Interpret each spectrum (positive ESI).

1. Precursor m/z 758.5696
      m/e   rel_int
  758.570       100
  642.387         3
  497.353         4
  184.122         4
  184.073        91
PC 34:2, C42H80NO8P, [M+H]+; phosphatidylcholine by its class-specific fragments. Sum composition; the individual chains are not resolved. Retention 377 s.
Peak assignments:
- 758.570: precursor
- 184.073: C5H15NO4P+

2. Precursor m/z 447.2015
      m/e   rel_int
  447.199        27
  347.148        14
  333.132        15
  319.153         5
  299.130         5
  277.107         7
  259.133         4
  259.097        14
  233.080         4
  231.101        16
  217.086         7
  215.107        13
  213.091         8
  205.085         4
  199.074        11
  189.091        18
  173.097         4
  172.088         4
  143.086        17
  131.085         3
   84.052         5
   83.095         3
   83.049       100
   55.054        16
Ion formula probably C24H31O8+. (p = 0.81). Retention 187 s.
Peak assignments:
- 447.199: precursor
- 347.148: C19H23O6+ (C5H8O2 lost)
- 333.132: C18H21O6+ (C6H10O2 lost)
- 319.153: C18H23O5+ (C6H8O3 lost)
- 277.107: C15H17O5+ (C9H14O3 lost)
- 231.101: C14H15O3+
- 217.086: C13H13O3+
- 213.091: C14H13O2+
- 205.085: C12H13O3+
- 199.074: C13H11O2+
- 189.091: C12H13O2+
- 83.049: C5H7O+
- 55.054: C4H7+

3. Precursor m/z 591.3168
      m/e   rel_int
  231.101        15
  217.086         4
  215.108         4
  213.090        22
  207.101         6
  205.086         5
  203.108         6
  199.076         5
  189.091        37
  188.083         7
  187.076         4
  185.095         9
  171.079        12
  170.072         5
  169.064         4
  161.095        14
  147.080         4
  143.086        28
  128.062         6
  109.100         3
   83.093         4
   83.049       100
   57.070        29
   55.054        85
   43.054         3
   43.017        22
Composition C32H47O10+; not identified further. (p = 0.97). Retention 253 s.
Peak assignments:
- 231.101: C14H15O3+
- 213.090: C14H13O2+
- 207.101: C12H15O3+
- 205.086: C12H13O3+
- 189.091: C12H13O2+
- 185.095: C13H13O+
- 171.079: C12H11O+
- 169.064: C12H9O+
- 161.095: C11H13O+
- 147.080: C10H11O+
- 143.086: C11H11+
- 83.049: C5H7O+
- 57.070: C4H9+
- 55.054: C4H7+
- 43.017: C2H3O+

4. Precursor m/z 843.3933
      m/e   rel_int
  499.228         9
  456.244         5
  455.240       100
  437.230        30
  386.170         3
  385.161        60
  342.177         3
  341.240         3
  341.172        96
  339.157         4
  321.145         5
Unknown. Retention 282 s.

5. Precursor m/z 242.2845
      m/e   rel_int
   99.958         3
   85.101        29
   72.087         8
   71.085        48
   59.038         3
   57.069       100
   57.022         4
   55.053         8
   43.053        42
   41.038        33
Composition C16H36N+; not identified further. (p = 1.00). Retention 587 s.
Peak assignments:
- 85.101: C6H13+ (C10H23N lost)
- 71.085: C5H11+ (C11H25N lost)
- 57.069: C4H9+ (C12H27N lost)
- 55.053: C4H7+ (C12H29N lost)
- 43.053: C3H7+ (C13H29N lost)
- 41.038: C3H5+

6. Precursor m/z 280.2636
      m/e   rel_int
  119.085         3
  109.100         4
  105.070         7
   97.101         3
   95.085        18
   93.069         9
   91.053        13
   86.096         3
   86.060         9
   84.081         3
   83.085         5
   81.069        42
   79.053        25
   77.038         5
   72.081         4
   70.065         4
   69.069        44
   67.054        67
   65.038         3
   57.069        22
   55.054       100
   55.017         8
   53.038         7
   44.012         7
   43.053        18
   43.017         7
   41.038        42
Composition C18H34NO+; not identified further. (p = 1.00). Retention 231 s.
Peak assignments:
- 109.100: C8H13+ (C10H21NO lost)
- 105.070: C8H9+ (C10H25NO lost)
- 95.085: C7H11+ (C11H23NO lost)
- 93.069: C7H9+ (C11H25NO lost)
- 91.053: C7H7+ (C11H27NO lost)
- 86.060: C4H8NO+ (C14H26 lost)
- 83.085: C6H11+ (C12H23NO lost)
- 81.069: C6H9+ (C12H25NO lost)
- 79.053: C6H7+
- 77.038: C6H5+
- 70.065: C4H8N+
- 69.069: C5H9+
- 67.054: C5H7+
- 57.069: C4H9+
- 55.054: C4H7+
- 55.017: C3H3O+
- 53.038: C4H5+
- 44.012: CH2NO+
- 43.053: C3H7+
- 43.017: C2H3O+
- 41.038: C3H5+

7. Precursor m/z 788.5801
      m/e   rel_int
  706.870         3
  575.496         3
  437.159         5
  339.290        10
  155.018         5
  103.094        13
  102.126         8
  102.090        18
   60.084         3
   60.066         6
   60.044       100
No confident match or formula. Retention 480 s.

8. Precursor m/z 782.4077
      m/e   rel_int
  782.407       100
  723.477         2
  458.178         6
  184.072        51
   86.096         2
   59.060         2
No annotation. Retention 274 s.

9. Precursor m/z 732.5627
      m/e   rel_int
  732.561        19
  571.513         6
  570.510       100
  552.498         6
Lipid HexCer 34:1;O4 (C40H77NO10, [M+H]+); chains and positions are not fixed. (p = 0.99). Retention 345 s.
Peak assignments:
- 732.561: precursor
- 570.510: C34H68NO5+ (C6H10O5 lost)
- 552.498: C34H66NO4+ (C6H12O6 lost)

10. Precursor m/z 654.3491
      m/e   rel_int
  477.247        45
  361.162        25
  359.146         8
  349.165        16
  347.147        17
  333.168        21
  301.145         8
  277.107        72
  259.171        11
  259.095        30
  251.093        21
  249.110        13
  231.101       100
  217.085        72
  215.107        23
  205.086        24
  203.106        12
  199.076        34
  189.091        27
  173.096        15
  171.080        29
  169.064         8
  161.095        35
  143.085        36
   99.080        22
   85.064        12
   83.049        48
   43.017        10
Composition C33H52NO12+; not identified further. (p = 0.98). Retention 232 s.
Peak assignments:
- 477.247: C26H37O8+ (C7H15NO4 lost)
- 361.162: C20H25O6+
- 359.146: C20H23O6+
- 347.147: C19H23O6+
- 333.168: C19H25O5+
- 277.107: C15H17O5+
- 259.095: C15H15O4+
- 251.093: C16H13NO2+•
- 249.110: C14H17O4+
- 231.101: C14H15O3+
- 217.085: C13H13O3+
- 205.086: C12H13O3+
- 203.106: C13H15O2+
- 199.076: C13H11O2+
- 189.091: C12H13O2+
- 173.096: C12H13O+
- 171.080: C12H11O+
- 169.064: C12H9O+
- 161.095: C11H13O+
- 143.085: C11H11+
- 99.080: C6H11O+
- 85.064: C5H9O+
- 83.049: C5H7O+
- 43.017: C2H3O+

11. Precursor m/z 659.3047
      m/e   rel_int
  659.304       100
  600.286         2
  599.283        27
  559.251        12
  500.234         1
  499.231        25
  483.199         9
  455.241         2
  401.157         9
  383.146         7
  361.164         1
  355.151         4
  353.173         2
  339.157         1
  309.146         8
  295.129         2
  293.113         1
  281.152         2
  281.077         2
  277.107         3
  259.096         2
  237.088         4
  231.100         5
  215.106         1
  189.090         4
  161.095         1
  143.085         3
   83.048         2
Ion C33H48NaO12+, likely [M+Na]+ of C33H48O12; structure open. (p = 0.96). Retention 229 s.
Ranked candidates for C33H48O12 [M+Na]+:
- CC=C(C)C(=O)OC1C(C)=C2C(C1OC(=O)CCCCCCC)C(C)(OC(C)=O)CC(OC(=O)CC)C1(O)C2OC(=O)C1(C)O, p=0.07
- CC=C(C)C(=O)OC1C(C)=C2C(C1OC(=O)CCCCC)C(C)(OC(C)=O)CC(OC(=O)C(C)CC)C1(O)C2OC(=O)C1(C)O (in silico), p=0.07
- CC=C(C)C(=O)OC1C(C)=C2C(C1OC(=O)CCCCC)C(C)(OC(C)=O)CC(OC(=O)CCC)C1(O)C2OC2OCOC21C, p=0.04
- not listed, p=0.82
Peak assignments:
- 659.304: precursor
- 483.199: C25H32NaO8+ (C8H16O4 lost)
- 361.164: C20H25O6+
- 295.129: C17H20NaO3+
- 293.113: C17H18NaO3+
- 281.077: C15H14NaO4+
- 277.107: C15H17O5+
- 259.096: C15H15O4+
- 231.100: C14H15O3+
- 215.106: C14H15O2+
- 189.090: C12H13O2+
- 161.095: C11H13O+
- 143.085: C11H11+
- 83.048: C5H7O+

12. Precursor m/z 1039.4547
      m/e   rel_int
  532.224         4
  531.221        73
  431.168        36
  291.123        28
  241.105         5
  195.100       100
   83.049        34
Composition C52H72NaO20+; not identified further. (p = 0.99). Retention 203 s.
Peak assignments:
- 291.123: C16H19O5+
- 83.049: C5H7O+

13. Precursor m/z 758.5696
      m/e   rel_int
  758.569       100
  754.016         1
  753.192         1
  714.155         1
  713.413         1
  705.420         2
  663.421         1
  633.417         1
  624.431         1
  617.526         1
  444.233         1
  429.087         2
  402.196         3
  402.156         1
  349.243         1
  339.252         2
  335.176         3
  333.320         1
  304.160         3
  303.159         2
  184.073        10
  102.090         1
Lipid: PC 34:2 (C42H80NO8P, [M+H]+). Retention 350 s.
Peak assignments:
- 758.569: precursor
- 339.252: C20H35O4+
- 303.159: C18H23O4+
- 184.073: C5H15NO4P+
- 102.090: C5H12NO+

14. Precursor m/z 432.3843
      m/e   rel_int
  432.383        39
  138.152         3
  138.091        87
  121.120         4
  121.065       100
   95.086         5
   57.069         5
[M+H]+ of C28H49NO2; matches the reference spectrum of C(CCCCCCCCCCCCCCC)CCCC(=O)NCCc1ccc(O)cc1. Chain, branch and double-bond positions are not determined. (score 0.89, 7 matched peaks). Retention 363 s.
Peak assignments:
- 432.383: precursor
- 138.091: C8H12NO+
- 121.065: C8H9O+
- 95.086: C7H11+
- 57.069: C4H9+

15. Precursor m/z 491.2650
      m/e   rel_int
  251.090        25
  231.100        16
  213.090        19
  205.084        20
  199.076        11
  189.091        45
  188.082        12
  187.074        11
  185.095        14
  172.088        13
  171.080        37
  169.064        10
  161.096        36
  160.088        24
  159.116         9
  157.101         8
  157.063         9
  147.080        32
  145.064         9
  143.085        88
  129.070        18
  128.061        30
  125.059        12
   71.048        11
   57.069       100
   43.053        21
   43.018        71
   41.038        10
Composition C27H39O8+; not identified further. (p = 0.93). Retention 251 s.
Peak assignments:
- 251.090: C13H15O5+
- 231.100: C14H15O3+
- 213.090: C14H13O2+
- 205.084: C12H13O3+
- 189.091: C12H13O2+
- 188.082: C12H12O2+•
- 187.074: C12H11O2+
- 185.095: C13H13O+
- 172.088: C12H12O+•
- 171.080: C12H11O+
- 169.064: C12H9O+
- 161.096: C11H13O+
- 160.088: C11H12O+•
- 159.116: C12H15+
- 157.101: C12H13+
- 157.063: C11H9O+
- 147.080: C10H11O+
- 145.064: C10H9O+
- 143.085: C11H11+
- 129.070: C10H9+
- 128.061: C10H8+•
- 125.059: C7H9O2+
- 71.048: C4H7O+
- 57.069: C4H9+
- 43.053: C3H7+
- 43.018: C2H3O+
- 41.038: C3H5+

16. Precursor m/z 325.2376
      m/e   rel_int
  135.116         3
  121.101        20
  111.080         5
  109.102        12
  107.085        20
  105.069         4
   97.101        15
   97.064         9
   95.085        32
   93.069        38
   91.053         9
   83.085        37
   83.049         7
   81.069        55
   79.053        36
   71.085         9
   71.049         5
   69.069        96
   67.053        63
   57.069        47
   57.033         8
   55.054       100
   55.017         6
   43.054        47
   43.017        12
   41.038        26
Composition C19H33O4+; not identified further. (p = 0.99). Retention 224 s.
Peak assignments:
- 121.101: C9H13+
- 111.080: C7H11O+
- 109.102: C8H13+
- 107.085: C8H11+
- 97.101: C7H13+
- 97.064: C6H9O+
- 95.085: C7H11+
- 93.069: C7H9+
- 91.053: C7H7+
- 83.085: C6H11+
- 83.049: C5H7O+
- 81.069: C6H9+
- 79.053: C6H7+
- 71.085: C5H11+
- 71.049: C4H7O+
- 69.069: C5H9+
- 67.053: C5H7+
- 57.069: C4H9+
- 57.033: C3H5O+
- 55.054: C4H7+
- 55.017: C3H3O+
- 43.054: C3H7+
- 43.017: C2H3O+
- 41.038: C3H5+

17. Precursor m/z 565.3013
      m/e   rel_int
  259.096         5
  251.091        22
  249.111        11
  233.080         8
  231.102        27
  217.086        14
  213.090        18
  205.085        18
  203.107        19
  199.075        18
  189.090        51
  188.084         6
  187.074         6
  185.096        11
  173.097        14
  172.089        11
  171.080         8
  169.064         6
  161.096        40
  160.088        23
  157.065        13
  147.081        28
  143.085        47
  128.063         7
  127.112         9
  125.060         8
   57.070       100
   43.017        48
Composition C30H45O10+; not identified further. (p = 0.99). Retention 270 s.
Peak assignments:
- 259.096: C15H15O4+
- 251.091: C13H15O5+
- 249.111: C14H17O4+
- 233.080: C13H13O4+
- 231.102: C14H15O3+
- 217.086: C13H13O3+
- 213.090: C14H13O2+
- 205.085: C12H13O3+
- 203.107: C13H15O2+
- 199.075: C13H11O2+
- 189.090: C12H13O2+
- 187.074: C12H11O2+
- 185.096: C13H13O+
- 171.080: C12H11O+
- 169.064: C12H9O+
- 161.096: C11H13O+
- 160.088: C11H12O+•
- 157.065: C11H9O+
- 147.081: C10H11O+
- 143.085: C11H11+
- 127.112: C8H15O+
- 125.060: C7H9O2+
- 57.070: C4H9+
- 43.017: C2H3O+

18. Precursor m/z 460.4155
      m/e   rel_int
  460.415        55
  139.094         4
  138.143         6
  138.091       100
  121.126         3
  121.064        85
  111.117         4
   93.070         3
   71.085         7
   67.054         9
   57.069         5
Tentative: N-Docosanoyltyramine (C30H53NO2, [M+H]+), CCCCCCCCCCCCCCCCCCCCCC(=O)NCCc1ccc(O)cc1, or a close isomer. Chain, branch and double-bond positions are not determined. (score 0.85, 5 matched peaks). Retention 397 s.
Peak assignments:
- 460.415: precursor
- 138.091: C8H12NO+
- 121.064: C8H9O+
- 93.070: C7H9+
- 71.085: C5H11+
- 57.069: C4H9+

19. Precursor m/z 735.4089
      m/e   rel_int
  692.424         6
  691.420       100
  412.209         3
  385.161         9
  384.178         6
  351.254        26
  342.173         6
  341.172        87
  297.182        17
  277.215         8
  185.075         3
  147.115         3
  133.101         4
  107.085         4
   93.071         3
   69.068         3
Unassigned. Retention 361 s.

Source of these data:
Species: Thapsia garganica
Preparation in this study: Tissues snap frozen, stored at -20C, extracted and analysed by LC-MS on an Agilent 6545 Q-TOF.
Title: Thapsia Chemical Defense
Accession: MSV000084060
